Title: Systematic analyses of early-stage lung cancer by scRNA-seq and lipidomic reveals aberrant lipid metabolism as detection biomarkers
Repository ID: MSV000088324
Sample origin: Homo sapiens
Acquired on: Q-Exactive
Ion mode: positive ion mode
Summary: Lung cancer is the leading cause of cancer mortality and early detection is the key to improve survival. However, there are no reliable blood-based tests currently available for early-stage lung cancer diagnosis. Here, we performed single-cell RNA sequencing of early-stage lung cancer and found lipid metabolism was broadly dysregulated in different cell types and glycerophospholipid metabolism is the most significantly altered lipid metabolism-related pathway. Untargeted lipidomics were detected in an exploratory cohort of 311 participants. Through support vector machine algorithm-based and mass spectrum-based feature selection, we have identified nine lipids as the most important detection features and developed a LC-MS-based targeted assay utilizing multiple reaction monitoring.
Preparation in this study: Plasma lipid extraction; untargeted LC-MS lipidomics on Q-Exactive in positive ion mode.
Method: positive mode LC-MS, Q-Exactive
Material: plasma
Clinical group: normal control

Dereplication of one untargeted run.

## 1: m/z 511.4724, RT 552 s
strong (>30%): 57.0708 [C4H9+] 71.0863 [C5H11+] 85.1019 [C6H13+] 101.0604 [C5H9O2+] 129.0550 [C6H9O3+] 469.3298 470.3321
medium (5-30%): 59.0613 99.1178 [C7H15+] 111.0445 [C6H7O2+] 127.1484 [C9H19+] 147.0656 [C6H11O4+] 311.2584 [C19H35O3+] 329.2715 [C19H37O4+]
weak (<5%): 83.0500 [C5H7O+] 89.0603 113.1331 [C8H17+] 471.3381
Call: The ion is C32H63O4+. Estimated probability 0.99.

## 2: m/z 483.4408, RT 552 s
strong (>30%): 57.0708 [C4H9+] 59.0613 71.0864 [C5H11+] 85.1020 [C6H13+] 91.9300 101.0606 [C5H9O2+] 111.0444 [C6H7O2+] 129.0550 [C6H9O3+]
medium (5-30%): 83.0500 [C5H7O+] 88.1129 99.1174 [C7H15+] 111.0813 [C7H11O+] 113.1330 [C8H17+] 144.9697 147.0660 [C6H11O4+] 234.1721 297.2432 [C18H33O3+] 374.1705
Call: Ion C30H59O4+, likely [M+H]+ of C30H58O4; structure open. Estimated probability 0.97.
Chance of each structure for C30H58O4 [M+H]+: bis(10-methylundecyl) hexanedioate, CC(C)CCCCCCCCCOC(=O)CCCCC(=O)OCCCCCCCCCC(C)C: 0.24; didodecyl hexanedioate, CCCCCCCCCCCCOC(=O)CCCCC(=O)OCCCCCCCCCCCC: 0.09; bis(2-ethyldecyl) hexanedioate, CCCCCCCCC(CC)COC(=O)CCCCC(=O)OCC(CC)CCCCCCCC: 0.05; bis(2-butyloctyl) hexanedioate, CCCCCCC(CCCC)COC(=O)CCCCC(=O)OCC(CCCC)CCCCCC: 0.04; none of these: 0.58

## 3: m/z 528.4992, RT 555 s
strong (>30%): 57.0708 [C4H9+] 71.0864 [C5H11+] 85.1019 [C6H13+] 101.0603 [C5H9O2+] 111.0446 [C6H7O2+] 129.0549 [C6H9O3+] 147.0654 [C6H11O4+] 311.2593
medium (5-30%): 59.0613 85.0767 88.1127 91.9292 91.9348 99.1174 [C7H15+] 113.1329 [C8H17+] 329.2689 [C19H37O4+] 469.3271 511.4245
Call: Ion C32H66NO4+, likely [M+NH4]+ of C32H62O4; structure open. Estimated probability 0.98.
Chance of each structure for C32H62O4 [M+NH4]+: bis(11-methyldodecyl) hexanedioate, CC(C)CCCCCCCCCCOC(=O)CCCCC(=O)OCCCCCCCCCCC(C)C: 0.23; ditridecyl hexanedioate, CCCCCCCCCCCCCOC(=O)CCCCC(=O)OCCCCCCCCCCCCC: 0.06; bis(3-butylnonyl) hexanedioate, CCCCCCC(CCCC)CCOC(=O)CCCCC(=O)OCCC(CCCC)CCCCCC: 0.05; none of these: 0.66

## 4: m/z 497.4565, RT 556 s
strong (>30%): 57.0708 [C4H9+] 71.0863 [C5H11+] 85.1019 [C6H13+] 101.0604 [C5H9O2+] 111.0446 [C6H7O2+] 129.0551 [C6H9O3+] 147.0655 [C6H11O4+]
medium (5-30%): 55.0551 [C4H7+] 59.0612 83.0498 [C5H7O+] 91.9304 99.1174 [C7H15+] 104.1077 184.0739 297.2433 [C18H33O3+] 311.2574 [C19H35O3+]
weak (<5%): 87.0448 [C4H7O2+]
Call: The ion is C31H61O4+. Estimated probability 0.99.

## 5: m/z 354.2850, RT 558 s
strong (>30%): 103.0760 [C5H11O2+]
medium (5-30%): 59.0500 [C3H7O+] 87.0448 [C4H7O2+] 175.1331 [C9H19O3+]
Call: Ion C17H40NO6+, likely [M+NH4]+ of C17H36O6; structure open. Estimated probability 0.95.
Chance of each structure for C17H36O6 [M+NH4]+: CCCCOCCOCCOCOCCOCCOCCCC: 0.42; none of these: 0.58

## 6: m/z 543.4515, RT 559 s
strong (>30%): 525.4406 [C34H57N2O2+ (loss of H2O)] 543.4521 [precursor]
medium (5-30%): 57.0708 [C4H9+] 59.0612 [C2H7N2+] 71.0864 [C5H11+] 82.0658 [C5H8N+] 88.1125 [C5H14N+] 91.9297 95.0863 [C7H11+] 102.1289 [C6H16N+] 109.1017 [C8H13+] 154.0574 184.0759 219.1497 [C13H19N2O+] 355.2873 [C24H37NO+•] 445.3671 [C29H49O3+ (loss of C5H10N2)] 495.4014 508.7837
Call: Tentative composition C34H59N2O3+. Estimated probability 0.61.

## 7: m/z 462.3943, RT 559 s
strong (>30%): 154.0865 [C8H12NO2+] 444.3843 [C29H50NO2+ (loss of H2O)] 462.3948 [precursor]
medium (5-30%): 59.0612 69.0707 [C5H9+] 81.0707 [C6H9+] 83.0863 [C6H11+] 97.1018 [C7H13+] 137.0599 [C8H9O2+] 138.0917 [C8H12NO+] 139.0757 [C8H11O2+] 164.0706 [C9H10NO2+] 180.1021 [C10H14NO2+] 182.0815 [C9H12NO3+] 192.1023 [C11H14NO2+] 417.3754 [C28H49O2+ (loss of CH3NO)] 426.3735 [C29H48NO+ (loss of 2 H2O)] 445.3868
Call: The ion is C29H52NO3+. Estimated probability 0.92.

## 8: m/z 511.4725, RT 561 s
strong (>30%): 57.0708 [C4H9+] 71.0864 [C5H11+] 85.1020 [C6H13+] 101.0603 [C5H9O2+] 111.0447 [C6H7O2+] 129.0550 [C6H9O3+] 147.0656 [C6H11O4+] 469.3300 470.3340
medium (5-30%): 83.0500 [C5H7O+] 89.0608 99.1177 [C7H15+] 113.1332 [C8H17+] 311.2576 [C19H35O3+] 329.2699 [C19H37O4+] 471.3334
weak (<5%): 59.0613
Call: The ion is C32H63O4+. Estimated probability 0.99.

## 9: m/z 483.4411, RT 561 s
strong (>30%): 57.0708 [C4H9+] 59.0612 71.0863 [C5H11+] 85.1019 [C6H13+] 91.9301 101.0601 [C5H9O2+] 111.0446 [C6H7O2+] 129.0549 [C6H9O3+] 147.0657 [C6H11O4+]
medium (5-30%): 52.9273 69.0706 [C5H9+] 83.0499 [C5H7O+] 88.1125 128.0745 190.7746 242.1137 297.2444 [C18H33O3+] 406.7770
Call: Ion C30H59O4+, likely [M+H]+ of C30H58O4; structure open. Class: Fatty Acyls. Estimated probability 0.97.
Chance of each structure for C30H58O4 [M+H]+: bis(10-methylundecyl) hexanedioate, CC(C)CCCCCCCCCOC(=O)CCCCC(=O)OCCCCCCCCCC(C)C: 0.24; didodecyl hexanedioate, CCCCCCCCCCCCOC(=O)CCCCC(=O)OCCCCCCCCCCCC: 0.09; bis(2-ethyldecyl) hexanedioate, CCCCCCCCC(CC)COC(=O)CCCCC(=O)OCC(CC)CCCCCCCC: 0.05; bis(2-butyloctyl) hexanedioate, CCCCCCC(CCCC)COC(=O)CCCCC(=O)OCC(CCCC)CCCCCC: 0.04; none of these: 0.58

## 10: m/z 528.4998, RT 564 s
strong (>30%): 57.0708 [C4H9+] 71.0863 [C5H11+] 85.1019 [C6H13+] 101.0603 [C5H9O2+] 111.0447 [C6H7O2+] 129.0550 [C6H9O3+] 311.2588
medium (5-30%): 55.0551 [C4H7+] 59.0613 88.1128 91.9281 91.9338 127.1485 [C9H19+] 147.0651 [C6H11O4+] 329.2690 [C19H37O4+] 469.3289 511.4727 [C32H63O4+ (loss of NH3)] 512.4772
Call: Ion C32H66NO4+, likely [M+NH4]+ of C32H62O4; structure open. Estimated probability 0.99.
Chance of each structure for C32H62O4 [M+NH4]+: bis(11-methyldodecyl) hexanedioate, CC(C)CCCCCCCCCCOC(=O)CCCCC(=O)OCCCCCCCCCCC(C)C: 0.23; ditridecyl hexanedioate, CCCCCCCCCCCCCOC(=O)CCCCC(=O)OCCCCCCCCCCCCC: 0.06; bis(3-butylnonyl) hexanedioate, CCCCCCC(CCCC)CCOC(=O)CCCCC(=O)OCCC(CCCC)CCCCCC: 0.05; none of these: 0.66

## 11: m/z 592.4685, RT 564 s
strong (>30%): 104.1076 [C5H14NO+] 429.3733 [C29H49O2+] 592.4692 [precursor]
medium (5-30%): 59.0612 86.0972 [C5H12N+] 88.1127 [C5H14N+] 95.0862 [C7H11+] 125.0003 [C2H6O4P+] 165.0912 [C10H13O2+] 184.0735 430.3771
weak (<5%): 60.0816 [C3H10N+] 81.0707 [C6H9+] 91.9338
Call: Lipid LPC O-24:1 (C32H66NO6P, [M+H]+); chains and positions are not fixed. Estimated probability 0.94.

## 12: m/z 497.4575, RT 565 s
strong (>30%): 57.0708 [C4H9+] 71.0863 [C5H11+] 85.1020 [C6H13+] 101.0603 [C5H9O2+] 111.0445 [C6H7O2+] 129.0549 [C6H9O3+] 147.0655 [C6H11O4+]
medium (5-30%): 59.0612 91.9324 99.1174 [C7H15+] 104.1076 184.0738 297.2434 [C18H33O3+] 311.2583 [C19H35O3+]
Call: The ion is C31H61O4+. Class: Fatty Acyls. Estimated probability 0.99.
